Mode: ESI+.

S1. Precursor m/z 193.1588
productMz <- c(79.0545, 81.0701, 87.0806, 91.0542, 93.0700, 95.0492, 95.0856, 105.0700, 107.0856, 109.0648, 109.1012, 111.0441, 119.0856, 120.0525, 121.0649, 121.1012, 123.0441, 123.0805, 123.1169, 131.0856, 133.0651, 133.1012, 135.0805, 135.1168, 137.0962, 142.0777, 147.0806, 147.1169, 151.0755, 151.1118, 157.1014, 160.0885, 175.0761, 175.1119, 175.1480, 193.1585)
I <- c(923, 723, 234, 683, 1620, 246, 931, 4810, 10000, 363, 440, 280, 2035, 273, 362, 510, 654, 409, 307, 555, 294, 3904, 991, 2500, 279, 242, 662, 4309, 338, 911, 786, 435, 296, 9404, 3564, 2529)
annotation <- c("C6H7+ (C7H14O lost)", "C6H9+ (C7H12O lost)", NA, "C7H7+ (C6H14O lost)", "C7H9+ (C6H12O lost)", NA, "C7H11+ (C6H10O lost)", "C8H9+ (C5H12O lost)", "C8H11+ (C5H10O lost)", NA, "C8H13+ (C5H8O lost)", NA, "C9H11+ (C4H10O lost)", NA, NA, NA, NA, NA, NA, "C10H11+ (C3H10O lost)", NA, "C10H13+ (C3H8O lost)", "C9H11O+ (C4H10 lost)", "C10H15+ (C3H6O lost)", NA, NA, NA, "C11H15+ (C2H6O lost)", NA, "C10H15O+ (C3H6 lost)", NA, NA, NA, NA, "C13H19+ (H2O lost)", "C13H21O+ (precursor)")
Call: Composition C13H21O+; not identified further. (p = 1.00). RT 6.4 min.

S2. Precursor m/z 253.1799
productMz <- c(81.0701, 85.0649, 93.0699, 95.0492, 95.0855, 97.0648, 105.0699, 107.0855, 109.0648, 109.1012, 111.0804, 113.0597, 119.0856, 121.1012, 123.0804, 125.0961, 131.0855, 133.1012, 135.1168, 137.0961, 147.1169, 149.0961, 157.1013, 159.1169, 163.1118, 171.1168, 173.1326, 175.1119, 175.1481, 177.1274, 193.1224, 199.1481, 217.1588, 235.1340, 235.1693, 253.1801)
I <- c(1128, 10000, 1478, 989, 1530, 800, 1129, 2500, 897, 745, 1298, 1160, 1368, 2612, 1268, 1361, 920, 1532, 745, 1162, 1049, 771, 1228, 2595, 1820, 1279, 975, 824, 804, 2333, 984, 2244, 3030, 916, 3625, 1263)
annotation <- c("C6H9+ (C9H16O3 lost)", "C5H9O+ (C10H16O2 lost)", "C7H9+ (C8H16O3 lost)", "C6H7O+ (C9H18O2 lost)", "C7H11+ (C8H14O3 lost)", "C6H9O+ (C9H16O2 lost)", "C8H9+ (C7H16O3 lost)", "C8H11+ (C7H14O3 lost)", "C7H9O+ (C8H16O2 lost)", "C8H13+ (C7H12O3 lost)", "C7H11O+ (C8H14O2 lost)", "C6H9O2+ (C9H16O lost)", "C9H11+ (C6H14O3 lost)", NA, NA, "C8H13O+ (C7H12O2 lost)", "C10H11+ (C5H14O3 lost)", "C10H13+ (C5H12O3 lost)", "C10H15+ (C5H10O3 lost)", "C9H13O+ (C6H12O2 lost)", "C11H15+ (C4H10O3 lost)", "C10H13O+ (C5H12O2 lost)", "C12H13+ (C3H12O3 lost)", "C12H15+ (C3H10O3 lost)", "C11H15O+ (C4H10O2 lost)", "C13H15+ (C2H10O3 lost)", "C13H17+ (C2H8O3 lost)", "C12H15O+ (C3H10O2 lost)", "C13H19+ (C2H6O3 lost)", "C12H17O+ (C3H8O2 lost)", "C12H17O2+ (C3H8O lost)", "C15H19+ (3 H2O lost)", "C15H21O+ (2 H2O lost)", NA, "C15H23O2+ (H2O lost)", "C15H25O3+ (precursor)")
Call: Ion C15H25O3+, likely [M+H]+ of C15H24O3; structure open. (p = 0.83). RT 6.4 min.

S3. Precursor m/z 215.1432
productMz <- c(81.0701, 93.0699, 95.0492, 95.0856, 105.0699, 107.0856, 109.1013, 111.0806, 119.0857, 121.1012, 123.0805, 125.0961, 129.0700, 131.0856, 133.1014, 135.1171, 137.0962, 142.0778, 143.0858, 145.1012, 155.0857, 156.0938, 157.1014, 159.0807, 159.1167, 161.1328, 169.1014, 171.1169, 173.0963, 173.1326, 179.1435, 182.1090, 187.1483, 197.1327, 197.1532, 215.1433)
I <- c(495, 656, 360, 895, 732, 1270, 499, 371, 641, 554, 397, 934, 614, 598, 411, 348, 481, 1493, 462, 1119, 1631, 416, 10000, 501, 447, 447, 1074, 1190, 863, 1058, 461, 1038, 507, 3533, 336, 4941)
annotation <- c("C6H9+ (C9H10O lost)", "C7H9+ (C8H10O lost)", NA, "C7H11+ (C8H8O lost)", "C8H9+ (C7H10O lost)", "C8H11+ (C7H8O lost)", "C8H13+ (C7H6O lost)", NA, "C9H11+ (C6H8O lost)", NA, NA, "C8H13O+ (C7H6 lost)", "C10H9+ (C5H10O lost)", "C10H11+ (C5H8O lost)", "C10H13+ (C5H6O lost)", NA, "C9H13O+ (C6H6 lost)", "C11H10+•", "C11H11+ (C4H8O lost)", "C11H13+ (C4H6O lost)", "C12H11+ (C3H8O lost)", NA, "C12H13+ (C3H6O lost)", "C11H11O+ (C4H8 lost)", "C12H15+ (C3H4O lost)", "C12H17+ (C3H2O lost)", "C13H13+ (C2H6O lost)", "C13H15+ (C2H4O lost)", "C12H13O+ (C3H6 lost)", "C13H17+ (C2H2O lost)", NA, "C14H14+•", "C14H19+ (CO lost)", "C15H17+ (H2O lost)", NA, "C15H19O+ (precursor)")
Call: Composition C15H19O+; not identified further. Likely class: Prenol lipids. (p = 1.00). RT 6.5 min.

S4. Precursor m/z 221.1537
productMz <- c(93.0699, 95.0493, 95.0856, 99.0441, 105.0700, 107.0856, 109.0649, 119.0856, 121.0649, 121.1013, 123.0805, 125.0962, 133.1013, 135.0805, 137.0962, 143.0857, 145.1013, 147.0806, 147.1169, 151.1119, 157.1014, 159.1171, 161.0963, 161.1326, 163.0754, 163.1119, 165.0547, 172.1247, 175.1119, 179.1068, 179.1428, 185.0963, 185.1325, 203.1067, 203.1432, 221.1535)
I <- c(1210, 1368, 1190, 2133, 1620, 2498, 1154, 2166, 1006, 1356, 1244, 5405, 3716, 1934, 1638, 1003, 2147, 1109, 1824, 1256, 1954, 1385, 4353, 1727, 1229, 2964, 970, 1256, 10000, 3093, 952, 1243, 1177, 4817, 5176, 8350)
annotation <- c("C7H9+ (C7H12O2 lost)", "C6H7O+ (C8H14O lost)", "C7H11+ (C7H10O2 lost)", "C5H7O2+ (C9H14 lost)", "C8H9+ (C6H12O2 lost)", "C8H11+ (C6H10O2 lost)", "C7H9O+ (C7H12O lost)", "C9H11+ (C5H10O2 lost)", "C8H9O+ (C6H12O lost)", NA, NA, "C8H13O+ (C6H8O lost)", "C10H13+ (C4H8O2 lost)", "C9H11O+ (C5H10O lost)", "C9H13O+ (C5H8O lost)", "C11H11+ (C3H10O2 lost)", "C11H13+ (C3H8O2 lost)", "C10H11O+ (C4H10O lost)", "C11H15+ (C3H6O2 lost)", "C10H15O+ (C4H6O lost)", "C12H13+ (C2H8O2 lost)", "C12H15+ (C2H6O2 lost)", "C11H13O+ (C3H8O lost)", "C12H17+ (C2H4O2 lost)", "C10H11O2+ (C4H10 lost)", "C11H15O+ (C3H6O lost)", NA, "C13H16+•", "C12H15O+ (C2H6O lost)", "C11H15O2+ (C3H6 lost)", "C12H19O+ (C2H2O lost)", NA, "C14H17+ (2 H2O lost)", NA, "C14H19O+ (H2O lost)", "C14H21O2+ (precursor)")
Call: Composition C14H21O2+; not identified further. (p = 1.00). RT 6.6 min.

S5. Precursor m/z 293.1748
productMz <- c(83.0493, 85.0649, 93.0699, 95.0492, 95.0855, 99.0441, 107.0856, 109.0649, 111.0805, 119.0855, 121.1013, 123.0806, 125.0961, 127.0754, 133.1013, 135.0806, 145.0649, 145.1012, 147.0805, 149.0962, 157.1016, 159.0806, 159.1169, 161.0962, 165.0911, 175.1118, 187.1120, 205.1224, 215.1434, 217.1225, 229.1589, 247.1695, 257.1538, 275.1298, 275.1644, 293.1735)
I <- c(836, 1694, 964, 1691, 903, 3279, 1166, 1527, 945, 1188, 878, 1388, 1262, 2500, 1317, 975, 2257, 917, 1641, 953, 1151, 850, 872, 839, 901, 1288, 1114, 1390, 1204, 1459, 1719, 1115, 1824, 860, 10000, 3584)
annotation <- c("C5H7O+", "C5H9O+", "C7H9+", "C6H7O+ (C11H18O3 lost)", "C7H11+ (C10H14O4 lost)", "C5H7O2+ (C12H18O2 lost)", "C8H11+ (C9H14O4 lost)", "C7H9O+ (C10H16O3 lost)", "C7H11O+ (C10H14O3 lost)", "C9H11+ (C8H14O4 lost)", NA, NA, "C8H13O+ (C9H12O3 lost)", "C7H11O2+ (C10H14O2 lost)", "C10H13+ (C7H12O4 lost)", "C9H11O+ (C8H14O3 lost)", "C10H9O+ (C7H16O3 lost)", "C11H13+ (C6H12O4 lost)", "C10H11O+ (C7H14O3 lost)", "C10H13O+ (C7H12O3 lost)", "C12H13+ (C5H12O4 lost)", "C11H11O+ (C6H14O3 lost)", "C12H15+ (C5H10O4 lost)", "C11H13O+ (C6H12O3 lost)", "C10H13O2+ (C7H12O2 lost)", "C12H15O+ (C5H10O3 lost)", "C13H15O+ (C4H10O3 lost)", "C13H17O2+ (C4H8O2 lost)", "C15H19O+ (C2H6O3 lost)", "C14H17O2+ (C3H8O2 lost)", "C16H21O+ (CH2O2 + H2O lost)", "C16H23O2+ (CH2O2 lost)", "C17H21O2+ (2 H2O lost)", NA, "C17H23O3+ (H2O lost)", "C17H25O4+ (precursor)")
Call: Composition C17H25O4+; not identified further. (p = 0.99). RT 6.6 min.

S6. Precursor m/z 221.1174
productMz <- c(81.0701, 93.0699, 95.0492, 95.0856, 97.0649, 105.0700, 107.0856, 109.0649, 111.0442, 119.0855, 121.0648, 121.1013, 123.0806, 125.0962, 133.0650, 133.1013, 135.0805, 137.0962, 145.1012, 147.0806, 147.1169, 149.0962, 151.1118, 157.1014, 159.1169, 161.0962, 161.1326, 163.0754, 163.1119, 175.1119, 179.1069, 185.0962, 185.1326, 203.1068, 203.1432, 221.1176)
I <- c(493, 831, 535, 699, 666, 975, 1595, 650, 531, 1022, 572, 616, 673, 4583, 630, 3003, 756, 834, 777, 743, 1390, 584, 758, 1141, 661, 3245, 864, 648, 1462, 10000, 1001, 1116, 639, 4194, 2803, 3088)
annotation <- c("C6H9+ (C7H8O3 lost)", "C7H9+ (C6H8O3 lost)", "C6H7O+ (C7H10O2 lost)", "C7H11+ (C6H6O3 lost)", "C6H9O+ (C7H8O2 lost)", "C8H9+ (C5H8O3 lost)", "C8H11+ (C5H6O3 lost)", "C7H9O+ (C6H8O2 lost)", "C6H7O2+ (C7H10O lost)", "C9H11+ (C4H6O3 lost)", "C8H9O+ (C5H8O2 lost)", NA, NA, "C8H13O+ (C5H4O2 lost)", "C9H9O+ (C4H8O2 lost)", "C10H13+ (C3H4O3 lost)", "C9H11O+ (C4H6O2 lost)", "C9H13O+ (C4H4O2 lost)", "C11H13+ (C2H4O3 lost)", "C10H11O+ (C3H6O2 lost)", "C11H15+ (C2H2O3 lost)", "C10H13O+ (C3H4O2 lost)", "C10H15O+ (C3H2O2 lost)", "C12H13+ (CH2O2 + H2O lost)", "C12H15+ (CH2O3 lost)", "C11H13O+ (C2H4O2 lost)", NA, "C10H11O2+ (C3H6O lost)", "C11H15O+ (C2H2O2 lost)", "C12H15O+ (CH2O2 lost)", "C11H15O2+ (C2H2O lost)", "C13H13O+ (2 H2O lost)", NA, "C13H15O2+ (H2O lost)", NA, "C13H17O3+ (precursor)")
Call: Ion C13H17O3+, likely [M+H]+ of C13H16O3; structure open. (p = 0.82). RT 6.6 min.

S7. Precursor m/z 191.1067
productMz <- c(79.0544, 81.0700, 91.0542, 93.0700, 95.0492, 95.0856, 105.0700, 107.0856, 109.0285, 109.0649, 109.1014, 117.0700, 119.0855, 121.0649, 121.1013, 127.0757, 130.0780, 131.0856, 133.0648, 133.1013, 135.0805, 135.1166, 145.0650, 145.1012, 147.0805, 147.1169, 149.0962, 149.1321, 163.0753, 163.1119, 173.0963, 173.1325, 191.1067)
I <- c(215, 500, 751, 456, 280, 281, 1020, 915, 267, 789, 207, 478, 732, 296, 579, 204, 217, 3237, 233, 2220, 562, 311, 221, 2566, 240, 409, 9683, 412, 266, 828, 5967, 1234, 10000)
annotation <- c(NA, "C6H9+ (C6H6O2 lost)", "C7H7+ (C5H8O2 lost)", "C7H9+ (C5H6O2 lost)", NA, NA, "C8H9+ (C4H6O2 lost)", "C8H11+ (C4H4O2 lost)", NA, "C7H9O+ (C5H6O lost)", NA, "C9H9+ (C3H6O2 lost)", "C9H11+ (C3H4O2 lost)", NA, NA, NA, NA, "C10H11+ (C2H4O2 lost)", NA, "C10H13+ (C2H2O2 lost)", "C9H11O+ (C3H4O lost)", NA, NA, "C11H13+ (CH2O2 lost)", NA, "C11H15+ (CO2 lost)", "C10H13O+ (C2H2O lost)", NA, NA, "C11H15O+ (CO lost)", "C12H13O+ (H2O lost)", NA, "C12H15O2+ (precursor)")
Call: Composition C12H15O2+; not identified further. (p = 1.00). RT 6.6 min.

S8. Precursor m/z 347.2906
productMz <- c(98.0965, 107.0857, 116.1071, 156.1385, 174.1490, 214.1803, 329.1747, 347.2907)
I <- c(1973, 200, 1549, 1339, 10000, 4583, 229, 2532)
annotation <- c("C6H12N+", NA, "C6H14NO+", "C9H18NO+ (C9H21NO3 lost)", "C9H20NO2+ (C9H19NO2 lost)", "C12H24NO2+ (C6H15NO2 lost)", NA, "C18H39N2O4+ (precursor)")
Call: Composition C18H39N2O4+; not identified further. (p = 0.92). RT 6.6 min.

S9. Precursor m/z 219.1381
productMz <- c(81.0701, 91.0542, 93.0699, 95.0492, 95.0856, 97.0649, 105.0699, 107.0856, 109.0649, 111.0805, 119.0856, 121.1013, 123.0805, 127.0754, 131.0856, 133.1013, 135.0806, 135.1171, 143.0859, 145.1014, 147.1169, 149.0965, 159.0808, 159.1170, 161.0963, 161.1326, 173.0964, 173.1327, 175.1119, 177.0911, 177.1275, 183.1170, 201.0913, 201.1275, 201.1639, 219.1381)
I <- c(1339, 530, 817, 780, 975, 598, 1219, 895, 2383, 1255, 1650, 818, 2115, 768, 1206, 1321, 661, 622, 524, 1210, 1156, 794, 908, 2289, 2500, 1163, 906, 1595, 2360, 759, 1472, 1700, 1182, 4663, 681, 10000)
annotation <- c("C6H9+ (C8H10O2 lost)", "C7H7+ (C7H12O2 lost)", "C7H9+ (C7H10O2 lost)", "C6H7O+ (C8H12O lost)", "C7H11+ (C7H8O2 lost)", "C6H9O+ (C8H10O lost)", "C8H9+ (C6H10O2 lost)", "C8H11+ (C6H8O2 lost)", "C7H9O+ (C7H10O lost)", "C7H11O+ (C7H8O lost)", "C9H11+ (C5H8O2 lost)", NA, NA, "C7H11O2+ (C7H8 lost)", "C10H11+ (C4H8O2 lost)", "C10H13+ (C4H6O2 lost)", "C9H11O+ (C5H8O lost)", "C10H15+ (C4H4O2 lost)", "C11H11+ (C3H8O2 lost)", "C11H13+ (C3H6O2 lost)", "C11H15+ (C3H4O2 lost)", "C10H13O+ (C4H6O lost)", "C11H11O+ (C3H8O lost)", "C12H15+ (C2H4O2 lost)", "C11H13O+ (C3H6O lost)", "C12H17+ (C2H2O2 lost)", "C12H13O+ (C2H6O lost)", "C13H17+ (CH2O2 lost)", "C12H15O+ (C2H4O lost)", "C11H13O2+ (C3H6 lost)", "C12H17O+ (C2H2O lost)", "C14H15+ (2 H2O lost)", NA, "C14H17O+ (H2O lost)", NA, "C14H19O2+ (precursor)")
Call: Composition C14H19O2+; not identified further. (p = 1.00). RT 6.6 min.

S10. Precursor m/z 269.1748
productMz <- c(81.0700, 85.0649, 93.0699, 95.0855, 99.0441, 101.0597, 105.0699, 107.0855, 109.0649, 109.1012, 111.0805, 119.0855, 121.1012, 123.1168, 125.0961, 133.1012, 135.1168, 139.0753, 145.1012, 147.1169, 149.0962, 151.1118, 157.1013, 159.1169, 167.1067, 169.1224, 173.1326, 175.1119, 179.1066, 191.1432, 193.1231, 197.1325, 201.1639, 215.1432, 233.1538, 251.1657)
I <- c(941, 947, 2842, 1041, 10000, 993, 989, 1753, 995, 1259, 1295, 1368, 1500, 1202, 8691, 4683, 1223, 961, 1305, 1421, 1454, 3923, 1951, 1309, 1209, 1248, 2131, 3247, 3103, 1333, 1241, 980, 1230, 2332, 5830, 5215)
annotation <- c("C6H9+ (C9H16O4 lost)", "C5H9O+ (C10H16O3 lost)", "C7H9+ (C8H16O4 lost)", "C7H11+ (C8H14O4 lost)", "C5H7O2+ (C10H18O2 lost)", "C5H9O2+ (C10H16O2 lost)", "C8H9+ (C7H16O4 lost)", "C8H11+ (C7H14O4 lost)", "C7H9O+ (C8H16O3 lost)", "C8H13+ (C7H12O4 lost)", "C7H11O+ (C8H14O3 lost)", "C9H11+ (C6H14O4 lost)", NA, "C9H15+ (C6H10O4 lost)", "C8H13O+ (C7H12O3 lost)", "C10H13+ (C5H12O4 lost)", "C10H15+ (C5H10O4 lost)", "C8H11O2+ (C7H14O2 lost)", "C11H13+ (C4H12O4 lost)", "C11H15+ (C4H10O4 lost)", "C10H13O+ (C5H12O3 lost)", "C10H15O+ (C5H10O3 lost)", "C12H13+ (C3H12O4 lost)", "C12H15+ (C3H10O4 lost)", "C10H15O2+ (C5H10O2 lost)", "C10H17O2+ (C5H8O2 lost)", "C13H17+ (C2H8O4 lost)", "C12H15O+ (C3H10O3 lost)", "C11H15O2+ (C4H10O2 lost)", "C13H19O+ (C2H6O3 lost)", "C12H17O2+ (C3H8O2 lost)", "C15H17+ (H8O4 lost)", NA, "C15H19O+ (3 H2O lost)", "C15H21O2+ (2 H2O lost)", NA)
Call: Ion C15H25O4+, likely [M+H]+ of C15H24O4; structure open. (p = 0.80). RT 6.6 min.

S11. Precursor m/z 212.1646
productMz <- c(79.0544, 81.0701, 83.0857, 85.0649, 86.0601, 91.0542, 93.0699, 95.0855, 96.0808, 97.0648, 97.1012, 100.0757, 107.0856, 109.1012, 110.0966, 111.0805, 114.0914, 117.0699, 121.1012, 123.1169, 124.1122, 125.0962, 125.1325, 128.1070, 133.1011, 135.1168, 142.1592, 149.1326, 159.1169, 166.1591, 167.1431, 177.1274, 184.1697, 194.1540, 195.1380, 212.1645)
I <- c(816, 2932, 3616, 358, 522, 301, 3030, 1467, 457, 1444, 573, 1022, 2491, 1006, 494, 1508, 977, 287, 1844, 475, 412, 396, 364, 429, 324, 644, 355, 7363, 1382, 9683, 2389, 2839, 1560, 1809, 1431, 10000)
annotation <- c("C6H7+ (C6H15NO2 lost)", "C6H9+ (C6H13NO2 lost)", "C6H11+ (C6H11NO2 lost)", NA, "C4H8NO+ (C8H14O lost)", NA, "C7H9+ (C5H13NO2 lost)", "C7H11+ (C5H11NO2 lost)", "C6H10N+ (C6H12O2 lost)", "C6H9O+ (C6H13NO lost)", "C7H13+ (C5H9NO2 lost)", "C5H10NO+ (C7H12O lost)", "C8H11+ (C4H11NO2 lost)", "C8H13+ (C4H9NO2 lost)", "C7H12N+ (C5H10O2 lost)", "C7H11O+ (C5H11NO lost)", "C6H12NO+ (C6H10O lost)", NA, NA, "C9H15+ (C3H7NO2 lost)", "C8H14N+ (C4H8O2 lost)", "C8H13O+ (C4H9NO lost)", NA, "C7H14NO+ (C5H8O lost)", NA, "C10H15+ (C2H7NO2 lost)", NA, "C11H17+ (CH5NO2 lost)", "C12H15+ (2 H2O + NH3 lost)", "C11H20N+ (CH2O2 lost)", "C11H19O+ (CH3NO lost)", "C12H17O+ (H2O + NH3 lost)", "C11H22NO+ (CO lost)", "C12H20NO+ (H2O lost)", "C12H19O2+ (NH3 lost)", "C12H22NO2+ (precursor)")
Call: Composition C12H22NO2+; not identified further. (p = 1.00). RT 6.7 min.

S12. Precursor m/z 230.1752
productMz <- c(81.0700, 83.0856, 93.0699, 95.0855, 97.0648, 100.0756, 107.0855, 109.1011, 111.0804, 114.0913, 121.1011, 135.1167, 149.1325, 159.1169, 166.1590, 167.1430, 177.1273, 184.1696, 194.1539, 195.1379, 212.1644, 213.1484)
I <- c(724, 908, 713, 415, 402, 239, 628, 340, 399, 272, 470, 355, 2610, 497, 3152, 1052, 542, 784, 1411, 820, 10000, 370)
annotation <- c("C6H9+ (C6H15NO3 lost)", "C6H11+ (C6H13NO3 lost)", "C7H9+ (C5H15NO3 lost)", "C7H11+ (C5H13NO3 lost)", "C6H9O+ (C6H15NO2 lost)", NA, "C8H11+ (C4H13NO3 lost)", NA, NA, NA, NA, NA, "C11H17+ (CH7NO3 lost)", "C12H15+ (H9NO3 lost)", "C11H20N+ (CH2O2 + H2O lost)", "C11H19O+ (CH5NO2 lost)", "C12H17O+ (2 H2O + NH3 lost)", "C11H22NO+ (CH2O2 lost)", "C12H20NO+ (2 H2O lost)", "C12H19O2+ (H2O + NH3 lost)", "C12H22NO2+ (H2O lost)", NA)
Call: Ion C12H24NO3+, likely [M+H]+ of C12H23NO3; structure open. Likely class: Fatty Acyls. (p = 0.98). RT 6.7 min.
Possible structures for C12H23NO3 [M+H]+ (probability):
- 12-amino-12-oxododecanoic acid, NC(=O)CCCCCCCCCCC(=O)O (in silico) (21%)
- none of these (79%)

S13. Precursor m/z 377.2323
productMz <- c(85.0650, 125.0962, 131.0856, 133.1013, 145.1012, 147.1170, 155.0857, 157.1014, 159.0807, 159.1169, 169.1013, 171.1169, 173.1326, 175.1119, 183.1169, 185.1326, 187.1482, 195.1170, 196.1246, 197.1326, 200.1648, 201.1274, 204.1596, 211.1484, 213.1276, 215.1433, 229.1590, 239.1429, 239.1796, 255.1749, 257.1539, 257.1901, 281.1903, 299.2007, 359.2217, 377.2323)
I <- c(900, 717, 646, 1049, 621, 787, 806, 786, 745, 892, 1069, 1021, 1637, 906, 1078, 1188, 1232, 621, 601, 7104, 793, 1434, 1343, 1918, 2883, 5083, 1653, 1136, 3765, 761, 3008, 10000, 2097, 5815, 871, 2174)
annotation <- c("C5H9O+", "C8H13O+", "C10H11+", "C10H13+", "C11H13+", "C11H15+", "C12H11+", "C12H13+", "C11H11O+", "C12H15+", "C13H13+", "C13H15+", "C13H17+", "C12H15O+", "C14H15+ (C8H18O5 lost)", "C14H17+ (C8H16O5 lost)", "C14H19+ (C8H14O5 lost)", "C15H15+ (C7H18O5 lost)", NA, "C15H17+ (C7H16O5 lost)", NA, "C14H17O+ (C8H16O4 lost)", NA, "C16H19+ (C6H14O5 lost)", "C15H17O+ (C7H16O4 lost)", "C15H19O+ (C7H14O4 lost)", "C16H21O+ (C6H12O4 lost)", NA, "C18H23+ (C4H10O5 lost)", "C18H23O+ (C4H10O4 lost)", "C17H21O2+ (C5H12O3 lost)", "C18H25O+ (C4H8O4 lost)", "C20H25O+ (C2H8O4 lost)", "C20H27O2+ (C2H6O3 lost)", "C22H31O4+ (H2O lost)", "C22H33O5+ (precursor)")
Call: Composition C22H33O5+; not identified further. (p = 1.00). RT 6.7 min.

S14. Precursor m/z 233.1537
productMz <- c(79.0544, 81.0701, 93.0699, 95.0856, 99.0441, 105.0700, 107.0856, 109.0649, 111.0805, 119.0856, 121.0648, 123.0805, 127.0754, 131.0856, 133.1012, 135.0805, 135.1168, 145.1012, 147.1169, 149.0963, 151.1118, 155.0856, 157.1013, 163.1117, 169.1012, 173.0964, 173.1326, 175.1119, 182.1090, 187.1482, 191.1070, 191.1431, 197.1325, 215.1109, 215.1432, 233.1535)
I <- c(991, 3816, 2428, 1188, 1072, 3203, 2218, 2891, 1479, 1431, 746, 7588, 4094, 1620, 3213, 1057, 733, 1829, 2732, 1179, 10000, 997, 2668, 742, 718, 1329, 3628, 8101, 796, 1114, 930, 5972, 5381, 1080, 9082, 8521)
annotation <- c("C6H7+ (C9H14O2 lost)", "C6H9+ (C9H12O2 lost)", "C7H9+ (C8H12O2 lost)", "C7H11+ (C8H10O2 lost)", "C5H7O2+ (C10H14 lost)", "C8H9+ (C7H12O2 lost)", "C8H11+ (C7H10O2 lost)", "C7H9O+ (C8H12O lost)", "C7H11O+ (C8H10O lost)", "C9H11+ (C6H10O2 lost)", "C8H9O+ (C7H12O lost)", NA, "C7H11O2+ (C8H10 lost)", "C10H11+ (C5H10O2 lost)", "C10H13+ (C5H8O2 lost)", "C9H11O+ (C6H10O lost)", "C10H15+ (C5H6O2 lost)", "C11H13+ (C4H8O2 lost)", "C11H15+ (C4H6O2 lost)", "C10H13O+ (C5H8O lost)", "C10H15O+ (C5H6O lost)", "C12H11+ (C3H10O2 lost)", "C12H13+ (C3H8O2 lost)", "C11H15O+ (C4H6O lost)", "C13H13+ (C2H8O2 lost)", "C12H13O+ (C3H8O lost)", "C13H17+ (C2H4O2 lost)", "C12H15O+ (C3H6O lost)", NA, "C14H19+ (CH2O2 lost)", "C12H15O2+ (C3H6 lost)", "C13H19O+ (C2H2O lost)", "C15H17+ (2 H2O lost)", NA, "C15H19O+ (H2O lost)", "C15H21O2+ (precursor)")
Call: Composition C15H21O2+; not identified further. (p = 1.00). RT 6.7 min.

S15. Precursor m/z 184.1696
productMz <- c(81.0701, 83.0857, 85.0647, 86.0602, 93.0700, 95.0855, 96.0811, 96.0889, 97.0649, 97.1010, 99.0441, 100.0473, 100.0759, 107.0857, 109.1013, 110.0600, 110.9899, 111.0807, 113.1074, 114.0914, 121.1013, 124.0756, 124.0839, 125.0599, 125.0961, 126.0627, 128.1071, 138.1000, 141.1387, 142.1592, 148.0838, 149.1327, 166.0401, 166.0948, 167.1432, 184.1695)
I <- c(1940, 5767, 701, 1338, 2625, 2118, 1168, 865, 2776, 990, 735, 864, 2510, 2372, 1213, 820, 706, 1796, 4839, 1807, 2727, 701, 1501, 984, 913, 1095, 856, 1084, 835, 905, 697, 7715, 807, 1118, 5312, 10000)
annotation <- c("C6H9+ (C5H13NO lost)", "C6H11+ (C5H11NO lost)", "C5H9O+ (C6H13N lost)", "C4H8NO+ (C7H14 lost)", "C7H9+ (C4H13NO lost)", "C7H11+ (C4H11NO lost)", "C6H10N+ (C5H12O lost)", NA, "C6H9O+ (C5H13N lost)", "C7H13+ (C4H9NO lost)", NA, NA, "C5H10NO+ (C6H12 lost)", "C8H11+ (C3H11NO lost)", "C8H13+ (C3H9NO lost)", NA, NA, "C7H11O+ (C4H11N lost)", NA, "C6H12NO+ (C5H10 lost)", NA, NA, NA, NA, "C8H13O+ (C3H9N lost)", NA, "C7H14NO+ (C4H8 lost)", NA, NA, "C9H20N+ (C2H2O lost)", NA, "C11H17+ (H2O + NH3 lost)", NA, NA, "C11H19O+ (NH3 lost)", "C11H22NO+ (precursor)")
Call: Composition C11H22NO+; not identified further. (p = 1.00) Possibly an in-source product of S11. RT 6.7 min.

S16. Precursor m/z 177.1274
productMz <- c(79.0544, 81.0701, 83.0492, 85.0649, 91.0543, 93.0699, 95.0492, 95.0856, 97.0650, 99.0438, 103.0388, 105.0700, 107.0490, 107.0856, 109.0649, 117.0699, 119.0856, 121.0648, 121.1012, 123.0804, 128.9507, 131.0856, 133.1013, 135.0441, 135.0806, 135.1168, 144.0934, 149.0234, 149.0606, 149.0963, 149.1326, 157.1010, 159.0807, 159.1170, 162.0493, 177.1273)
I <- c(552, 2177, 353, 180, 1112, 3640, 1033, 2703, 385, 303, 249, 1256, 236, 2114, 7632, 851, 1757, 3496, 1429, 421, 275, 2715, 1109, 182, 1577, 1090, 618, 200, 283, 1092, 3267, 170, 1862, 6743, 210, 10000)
annotation <- c("C6H7+ (C6H10O lost)", "C6H9+ (C6H8O lost)", "C5H7O+ (C7H10 lost)", NA, "C7H7+ (C5H10O lost)", "C7H9+ (C5H8O lost)", "C6H7O+ (C6H10 lost)", "C7H11+ (C5H6O lost)", "C6H9O+ (C6H8 lost)", NA, NA, "C8H9+ (C4H8O lost)", NA, "C8H11+ (C4H6O lost)", "C7H9O+ (C5H8 lost)", "C9H9+ (C3H8O lost)", "C9H11+ (C3H6O lost)", "C8H9O+ (C4H8 lost)", NA, NA, NA, "C10H11+ (C2H6O lost)", "C10H13+ (C2H4O lost)", NA, "C9H11O+ (C3H6 lost)", "C10H15+ (C2H2O lost)", NA, NA, NA, "C10H13O+ (C2H4 lost)", "C11H17+ (CO lost)", NA, NA, "C12H15+ (H2O lost)", NA, "C12H17O+ (precursor)")
Call: Composition C12H17O+; not identified further. (p = 1.00) Co-elutes with S11, which gives this ion as a fragment: possibly formed in the source. RT 6.7 min.

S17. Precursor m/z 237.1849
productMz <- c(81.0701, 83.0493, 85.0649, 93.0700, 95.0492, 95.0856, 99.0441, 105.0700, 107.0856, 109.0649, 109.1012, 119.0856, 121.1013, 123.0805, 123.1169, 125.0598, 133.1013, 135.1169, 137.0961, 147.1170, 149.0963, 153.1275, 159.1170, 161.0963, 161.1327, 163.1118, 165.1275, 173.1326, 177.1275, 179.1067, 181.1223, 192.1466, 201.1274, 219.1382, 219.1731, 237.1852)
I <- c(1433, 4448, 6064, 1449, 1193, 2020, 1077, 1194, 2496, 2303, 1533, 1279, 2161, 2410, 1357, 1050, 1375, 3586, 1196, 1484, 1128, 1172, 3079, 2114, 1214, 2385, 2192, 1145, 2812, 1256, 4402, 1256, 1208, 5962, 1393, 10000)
annotation <- c("C6H9+ (C9H16O2 lost)", "C5H7O+ (C10H18O lost)", "C5H9O+ (C10H16O lost)", "C7H9+ (C8H16O2 lost)", "C6H7O+ (C9H18O lost)", "C7H11+ (C8H14O2 lost)", "C5H7O2+ (C10H18 lost)", "C8H9+ (C7H16O2 lost)", "C8H11+ (C7H14O2 lost)", "C7H9O+ (C8H16O lost)", "C8H13+ (C7H12O2 lost)", "C9H11+ (C6H14O2 lost)", NA, NA, "C9H15+ (C6H10O2 lost)", "C7H9O2+ (C8H16 lost)", "C10H13+ (C5H12O2 lost)", "C10H15+ (C5H10O2 lost)", "C9H13O+ (C6H12O lost)", "C11H15+ (C4H10O2 lost)", "C10H13O+ (C5H12O lost)", "C10H17O+ (C5H8O lost)", "C12H15+ (C3H10O2 lost)", NA, "C12H17+ (C3H8O2 lost)", "C11H15O+ (C4H10O lost)", "C11H17O+ (C4H8O lost)", "C13H17+ (C2H8O2 lost)", "C12H17O+ (C3H8O lost)", "C11H15O2+ (C4H10 lost)", "C11H17O2+ (C4H8 lost)", NA, NA, NA, NA, "C15H25O2+ (precursor)")
Call: Composition C15H25O2+; not identified further. (p = 1.00). RT 6.7 min.

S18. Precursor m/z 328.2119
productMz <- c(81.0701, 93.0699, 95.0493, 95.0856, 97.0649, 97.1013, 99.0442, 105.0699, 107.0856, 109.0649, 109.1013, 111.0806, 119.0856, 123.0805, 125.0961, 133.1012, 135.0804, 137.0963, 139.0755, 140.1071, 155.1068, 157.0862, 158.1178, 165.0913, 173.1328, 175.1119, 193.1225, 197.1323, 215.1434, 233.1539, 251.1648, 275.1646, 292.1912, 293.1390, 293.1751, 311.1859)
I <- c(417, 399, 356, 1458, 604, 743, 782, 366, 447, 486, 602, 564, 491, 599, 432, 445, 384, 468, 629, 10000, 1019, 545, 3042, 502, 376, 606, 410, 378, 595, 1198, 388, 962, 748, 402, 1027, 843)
annotation <- c("C6H9+", NA, NA, "C7H11+", "C6H9O+", "C7H13+", "C5H7O2+", NA, "C8H11+", "C7H9O+", "C8H13+", "C7H11O+", "C9H11+", NA, "C8H13O+", "C10H13+ (C7H17NO5 lost)", NA, "C9H13O+ (C8H17NO4 lost)", "C8H11O2+ (C9H19NO3 lost)", "C8H14NO+ (C9H16O4 lost)", "C9H15O2+ (C8H15NO3 lost)", "C8H13O3+ (C9H17NO2 lost)", "C8H16NO2+ (C9H14O3 lost)", "C10H13O2+ (C7H17NO3 lost)", NA, "C12H15O+ (C5H15NO4 lost)", "C12H17O2+ (C5H13NO3 lost)", NA, "C15H19O+ (C2H11NO4 lost)", "C15H21O2+ (C2H9NO3 lost)", NA, "C17H23O3+ (2 H2O + NH3 lost)", "C17H26NO3+ (2 H2O lost)", NA, "C17H25O4+ (H2O + NH3 lost)", "C17H27O5+ (NH3 lost)")
Call: Composition C17H30NO5+; not identified further. (p = 1.00). RT 6.7 min.

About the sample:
Source given for the study: environmental samples
MS platform: Q Exactive
Study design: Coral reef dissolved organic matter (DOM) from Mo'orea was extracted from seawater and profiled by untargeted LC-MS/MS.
Method: Q Exactive LC-MS/MS, PPL extract
Material: seawater DOM (PPL extract)
Setting: coral reef, Mo'orea
Data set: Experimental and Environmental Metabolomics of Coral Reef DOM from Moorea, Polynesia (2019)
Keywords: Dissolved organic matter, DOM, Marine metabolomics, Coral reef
